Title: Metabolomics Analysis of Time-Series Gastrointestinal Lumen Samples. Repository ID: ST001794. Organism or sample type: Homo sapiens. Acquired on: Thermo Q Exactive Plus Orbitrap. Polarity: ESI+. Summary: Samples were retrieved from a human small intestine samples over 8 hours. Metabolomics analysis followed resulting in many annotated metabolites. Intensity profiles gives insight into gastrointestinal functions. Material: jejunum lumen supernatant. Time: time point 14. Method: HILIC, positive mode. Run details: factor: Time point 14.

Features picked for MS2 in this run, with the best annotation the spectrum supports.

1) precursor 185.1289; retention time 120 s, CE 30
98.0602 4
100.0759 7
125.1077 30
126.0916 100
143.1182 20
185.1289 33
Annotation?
Tentative composition C9H17N2O2+.
Peak assignments: 100.0759 C5H10NO+ (C4H7NO lost); 125.1077 C7H13N2+ (C2H4O2 lost); 126.0916 C7H12NO+ (C2H5NO lost); 143.1182 C7H15N2O+ (C2H2O lost); 185.1289 precursor

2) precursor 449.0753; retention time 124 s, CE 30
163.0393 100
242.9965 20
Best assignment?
Unassigned.

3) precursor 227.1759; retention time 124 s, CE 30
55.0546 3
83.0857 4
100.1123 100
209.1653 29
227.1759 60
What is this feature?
The ion is C12H23N2O2+.
Peak assignments: 100.1123 C6H14N+; 209.1653 C12H21N2O+ (H2O lost); 227.1759 precursor

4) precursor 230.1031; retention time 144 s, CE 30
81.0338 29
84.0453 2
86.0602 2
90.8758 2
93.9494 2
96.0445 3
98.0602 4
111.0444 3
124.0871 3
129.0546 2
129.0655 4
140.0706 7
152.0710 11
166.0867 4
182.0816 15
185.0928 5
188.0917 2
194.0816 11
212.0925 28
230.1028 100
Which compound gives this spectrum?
Tentative composition C10H16NO5+.
Possible structures for C10H17NO6 [M+H-H2O]+ (probability): C=CC(=O)N(C)C1C(O)OC(CO)C(O)C1O (10%); CC(=O)N(C(C)=O)C1COC(CO)C(O)C1O (in silico) (5%); none of these (85%)
Peak assignments: 81.0338 C5H5O+; 84.0453 C4H6NO+; 86.0602 C4H8NO+; 96.0445 C5H6NO+; 98.0602 C5H8NO+; 111.0444 C6H7O2+; 129.0546 C6H9O3+; 140.0706 C7H10NO2+ (C3H6O3 lost); 152.0710 C8H10NO2+ (C2H6O3 lost); 166.0867 C9H12NO2+ (CH2O2 + H2O lost); 182.0816 C9H12NO3+ (CH4O2 lost); 188.0917 C8H14NO4+ (C2H2O lost); 194.0816 C10H12NO3+ (2 H2O lost); 212.0925 C10H14NO4+ (H2O lost); 230.1028 precursor

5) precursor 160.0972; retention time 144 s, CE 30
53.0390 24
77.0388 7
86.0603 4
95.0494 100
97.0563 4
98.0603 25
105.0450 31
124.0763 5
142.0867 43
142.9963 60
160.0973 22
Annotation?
Likely formula C7H13NO3 ([M+H]+, ion C7H14NO3+).
Possible structures for C7H13NO3 [M+H]+ (probability): calystegine A3, OC1CC2CCC(O)(N2)C1O (13%); 8-azabicyclo[3.2.1]octane-1,2,7-triol, OC1CCC2CC(O)C1(O)N2 (8%); none of these (79%)
Peak assignments: 53.0390 C4H5+; 77.0388 C6H5+ (CH9NO3 lost); 95.0494 C6H7O+ (CH7NO2 lost); 98.0603 C5H8NO+ (C2H6O2 lost); 124.0763 C7H10NO+ (2 H2O lost); 142.0867 C7H12NO2+ (H2O lost); 160.0973 precursor

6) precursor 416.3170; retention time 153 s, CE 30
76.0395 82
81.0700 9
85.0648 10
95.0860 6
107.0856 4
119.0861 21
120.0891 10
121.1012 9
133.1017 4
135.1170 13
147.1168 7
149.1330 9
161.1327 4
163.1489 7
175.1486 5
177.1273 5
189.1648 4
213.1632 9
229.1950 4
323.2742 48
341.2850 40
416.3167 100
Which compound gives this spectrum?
The ion is C26H42NO3+.
Peak assignments: 76.0395 C2H6NO2+; 81.0700 C6H9+; 85.0648 C5H9O+; 95.0860 C7H11+; 107.0856 C8H11+; 119.0861 C9H11+; 121.1012 C9H13+; 133.1017 C10H13+; 135.1170 C10H15+; 147.1168 C11H15+; 149.1330 C11H17+; 161.1327 C12H17+; 163.1489 C12H19+; 175.1486 C13H19+; 177.1273 C12H17O+; 189.1648 C14H21+; 229.1950 C17H25+; 323.2742 C24H35+ (C2H7NO3 lost); 341.2850 C24H37O+ (C2H5NO2 lost); 416.3167 precursor

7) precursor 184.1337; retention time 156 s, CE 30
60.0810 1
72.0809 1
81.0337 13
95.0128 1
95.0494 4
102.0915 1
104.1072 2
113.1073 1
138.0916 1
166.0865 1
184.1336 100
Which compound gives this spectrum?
The ion is C10H18NO2+.
Peak assignments: 60.0810 C3H10N+; 72.0809 C4H10N+; 81.0337 C5H5O+; 95.0494 C6H7O+ (C4H11NO lost); 102.0915 C5H12NO+ (C5H6O lost); 104.1072 C5H14NO+ (C5H4O lost); 138.0916 C8H12NO+ (C2H6O lost); 184.1336 precursor

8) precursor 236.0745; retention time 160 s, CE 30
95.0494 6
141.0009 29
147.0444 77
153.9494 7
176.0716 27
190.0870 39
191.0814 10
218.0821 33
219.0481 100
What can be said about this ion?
The ion is C12H14NO2S+.
Peak assignments: 95.0494 C6H7O+; 141.0009 C6H5O2S+ (C6H9N lost); 147.0444 C9H7O2+ (C3H7NS lost); 176.0716 C10H10NO2+ (C2H4S lost); 190.0870 C11H12NO2+ (CH2S lost); 219.0481 C12H11O2S+ (NH3 lost)

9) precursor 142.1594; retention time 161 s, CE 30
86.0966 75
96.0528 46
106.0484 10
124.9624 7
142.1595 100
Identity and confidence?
The ion is C9H20N+.
Peak assignments: 86.0966 C5H12N+ (C4H8 lost); 142.1595 precursor

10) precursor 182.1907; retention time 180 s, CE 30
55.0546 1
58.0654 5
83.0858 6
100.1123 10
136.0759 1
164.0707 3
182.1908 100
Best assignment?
The ion is C12H24N+.
Peak assignments: 55.0546 C4H7+; 58.0654 C3H8N+; 83.0858 C6H11+ (C6H13N lost); 100.1123 C6H14N+ (C6H10 lost); 182.1908 precursor

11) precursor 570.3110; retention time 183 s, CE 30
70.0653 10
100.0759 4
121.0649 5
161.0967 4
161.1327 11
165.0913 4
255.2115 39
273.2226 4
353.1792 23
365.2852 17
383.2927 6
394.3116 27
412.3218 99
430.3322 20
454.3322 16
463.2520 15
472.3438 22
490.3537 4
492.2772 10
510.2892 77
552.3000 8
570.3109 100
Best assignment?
Likely formula C29H47NO8S ([M+H]+, ion C29H48NO8S+).
Peak assignments: 70.0653 C4H8N+; 100.0759 C5H10NO+; 121.0649 C8H9O+; 161.0967 C11H13O+; 161.1327 C12H17+; 255.2115 C19H27+; 273.2226 C19H29O+; 353.1792 C19H29O4S+; 365.2852 C26H37O+; 394.3116 C27H40NO+; 412.3218 C27H42NO2+; 430.3322 C27H44NO3+; 463.2520 C26H39O5S+; 472.3438 C29H46NO4+ (H2O4S lost); 490.3537 C29H48NO5+ (SO3 lost); 510.2892 C27H44NO6S+ (C2H4O2 lost); 552.3000 C29H46NO7S+ (H2O lost); 570.3109 precursor

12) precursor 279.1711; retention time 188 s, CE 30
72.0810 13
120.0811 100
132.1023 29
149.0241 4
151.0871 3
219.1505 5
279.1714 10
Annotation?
Likely formula C15H22N2O3 ([M+H]+, ion C15H23N2O3+).
Peak assignments: 72.0810 C4H10N+; 120.0811 C8H10N+; 132.1023 C6H14NO2+; 149.0241 C8H5O3+; 219.1505 C13H19N2O+ (C2H4O2 lost); 279.1714 precursor

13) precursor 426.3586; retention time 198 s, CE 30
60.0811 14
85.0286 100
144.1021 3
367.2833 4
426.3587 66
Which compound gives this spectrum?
Lipid: CAR 18:1 (C25H47NO4, [M+H]+).
Peak assignments: 60.0811 C3H10N+; 85.0286 C4H5O2+; 426.3587 precursor

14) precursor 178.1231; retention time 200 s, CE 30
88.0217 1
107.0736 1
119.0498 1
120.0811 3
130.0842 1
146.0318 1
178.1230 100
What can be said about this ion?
The ion is C11H16NO+.
Peak assignments: 107.0736 C7H9N+•; 119.0498 C8H7O+ (C3H9N lost); 120.0811 C8H10N+ (C3H6O lost); 178.1230 precursor

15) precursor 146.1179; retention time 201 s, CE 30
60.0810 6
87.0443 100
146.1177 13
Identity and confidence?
The ion is C7H16NO2+.
Possible structures for C7H16NO2 [M]+ (probability): Deoxycarnitine, C[N+](C)(C)CCCC(=O)O (36%); Acetylcholine, CC(=O)OCC[N+](C)(C)C (32%); none of these (32%)
Peak assignments: 60.0810 C3H10N+ (C4H6O2 lost); 87.0443 C4H7O2+ (C3H9N lost); 146.1177 precursor

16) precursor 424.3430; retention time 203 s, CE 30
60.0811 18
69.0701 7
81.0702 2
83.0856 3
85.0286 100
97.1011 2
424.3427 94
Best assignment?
The ion is C25H46NO4+.
Peak assignments: 60.0811 C3H10N+; 69.0701 C5H9+; 85.0286 C4H5O2+; 424.3427 precursor

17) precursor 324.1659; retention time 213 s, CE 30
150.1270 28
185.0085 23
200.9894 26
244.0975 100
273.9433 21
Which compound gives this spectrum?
No confident match or formula.

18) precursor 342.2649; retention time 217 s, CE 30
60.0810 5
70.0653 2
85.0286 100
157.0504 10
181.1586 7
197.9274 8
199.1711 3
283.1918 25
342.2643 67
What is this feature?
CAR 12:1, C19H35NO4, [M+H]+; acylcarnitine by its class-specific fragments.
Peak assignments: 60.0810 C3H10N+; 85.0286 C4H5O2+; 157.0504 C7H9O4+; 181.1586 C12H21O+; 283.1918 C16H27O4+ (C3H9N lost); 342.2643 precursor

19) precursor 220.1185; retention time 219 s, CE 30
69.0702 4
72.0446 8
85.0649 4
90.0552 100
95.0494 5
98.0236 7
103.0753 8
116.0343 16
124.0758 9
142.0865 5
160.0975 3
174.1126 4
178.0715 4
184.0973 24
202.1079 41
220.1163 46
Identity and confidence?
[M+H]+, C9H17NO5, CC(C)(CO)C(O)C(=O)NCCC(=O)O, pantothenic acid [level 2].
Peak assignments: 69.0702 C5H9+; 72.0446 C3H6NO+; 85.0649 C5H9O+; 90.0552 C3H8NO2+; 95.0494 C6H7O+; 98.0236 C4H4NO2+; 103.0753 C5H11O2+; 116.0343 C4H6NO3+; 124.0758 C7H10NO+ (C2H8O4 lost); 142.0865 C7H12NO2+ (C2H6O3 lost); 160.0975 C7H14NO3+ (C2H4O2 lost); 174.1126 C8H16NO3+ (CH2O2 lost); 184.0973 C9H14NO3+ (2 H2O lost); 202.1079 C9H16NO4+ (H2O lost); 220.1163 precursor

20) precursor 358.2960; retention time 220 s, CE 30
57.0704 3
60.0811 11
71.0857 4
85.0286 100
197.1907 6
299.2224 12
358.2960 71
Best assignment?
acylcarnitine; CAR 13:0; C20H39NO4; [M+H]+.
Peak assignments: 60.0811 C3H10N+; 85.0286 C4H5O2+; 197.1907 C13H25O+; 299.2224 C17H31O4+ (C3H9N lost); 358.2960 precursor

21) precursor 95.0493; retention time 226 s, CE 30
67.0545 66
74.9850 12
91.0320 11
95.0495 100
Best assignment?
The ion is C6H7O+.
Peak assignments: 67.0545 C5H7+ (CO lost); 95.0495 precursor

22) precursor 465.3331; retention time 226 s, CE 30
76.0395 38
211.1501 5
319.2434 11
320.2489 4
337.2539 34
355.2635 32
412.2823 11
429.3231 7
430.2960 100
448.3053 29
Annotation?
Likely formula C26H41NO5 ([M+NH4]+, ion C26H45N2O5+).
Possible structures for C26H41NO5 [M+NH4]+ (probability): 7-oxo-glycolithocholate, CC(CCC(=O)NCC(=O)O)C1CCC2C3C(=O)CC4CC(O)CCC4(C)C3CCC12C (49%); CC(CCC(=O)NCC(=O)O)C1CCC2C3CCC4CC(O)CCC4(C)C3CC(=O)C12C (in silico) (4%); none of these (47%)
Peak assignments: 76.0395 C2H6NO2+; 319.2434 C24H31+; 337.2539 C24H33O+; 355.2635 C24H35O2+; 430.2960 C26H40NO4+ (H2O + NH3 lost)

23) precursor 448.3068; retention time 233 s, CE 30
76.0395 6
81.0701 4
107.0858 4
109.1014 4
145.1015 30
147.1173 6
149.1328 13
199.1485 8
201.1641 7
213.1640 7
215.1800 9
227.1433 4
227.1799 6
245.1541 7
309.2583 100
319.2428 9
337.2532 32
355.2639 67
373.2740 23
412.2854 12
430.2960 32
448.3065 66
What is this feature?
The ion is C26H42NO5+.
Peak assignments: 76.0395 C2H6NO2+; 81.0701 C6H9+; 107.0858 C8H11+; 109.1014 C8H13+; 145.1015 C11H13+; 147.1173 C11H15+; 149.1328 C11H17+; 199.1485 C15H19+; 201.1641 C15H21+; 213.1640 C16H21+; 215.1800 C16H23+; 227.1433 C16H19O+; 227.1799 C17H23+; 245.1541 C16H21O2+; 309.2583 C23H33+; 319.2428 C24H31+; 337.2532 C24H33O+; 355.2639 C24H35O2+ (C2H7NO3 lost); 373.2740 C24H37O3+ (C2H5NO2 lost); 412.2854 C26H38NO3+ (2 H2O lost); 430.2960 C26H40NO4+ (H2O lost); 448.3065 precursor

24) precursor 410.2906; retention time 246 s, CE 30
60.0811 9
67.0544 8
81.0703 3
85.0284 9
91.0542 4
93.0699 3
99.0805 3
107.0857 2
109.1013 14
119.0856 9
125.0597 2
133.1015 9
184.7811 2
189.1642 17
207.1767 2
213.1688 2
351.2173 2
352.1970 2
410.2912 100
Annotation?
Fragments are those of a acylcarnitine. Mass fits CAR 16:3;O, C23H39NO5, as [M+H]+.
Peak assignments: 60.0811 C3H10N+; 67.0544 C5H7+; 81.0703 C6H9+; 85.0284 C4H5O2+; 91.0542 C7H7+; 93.0699 C7H9+; 99.0805 C6H11O+; 107.0857 C8H11+; 109.1013 C8H13+; 119.0856 C9H11+; 125.0597 C7H9O2+; 133.1015 C10H13+; 189.1642 C14H21+; 351.2173 C20H31O5+ (C3H9N lost); 410.2912 precursor

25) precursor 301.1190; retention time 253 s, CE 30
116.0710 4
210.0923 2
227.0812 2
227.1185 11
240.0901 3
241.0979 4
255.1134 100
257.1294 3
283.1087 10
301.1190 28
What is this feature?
Likely formula C16H16N2O4 ([M+H]+, ion C16H17N2O4+).
Possible structures for C16H16N2O4 [M+H]+ (probability): C=CC1=C(C)C(=CC2=C(C)C(=CCC(=O)O)C(=O)N2)NC1=O (in silico) (5%); C=CC1=C(C)C(=O)NC1=CC1=C(C)C(=CCC(=O)O)C(=O)N1 (in silico) (5%); none of these (90%)
Peak assignments: 227.1185 C14H15N2O+ (C2H2O3 lost); 241.0979 C14H13N2O2+ (C2H4O2 lost); 255.1134 C15H15N2O2+ (CH2O2 lost); 283.1087 C16H15N2O3+ (H2O lost); 301.1190 precursor
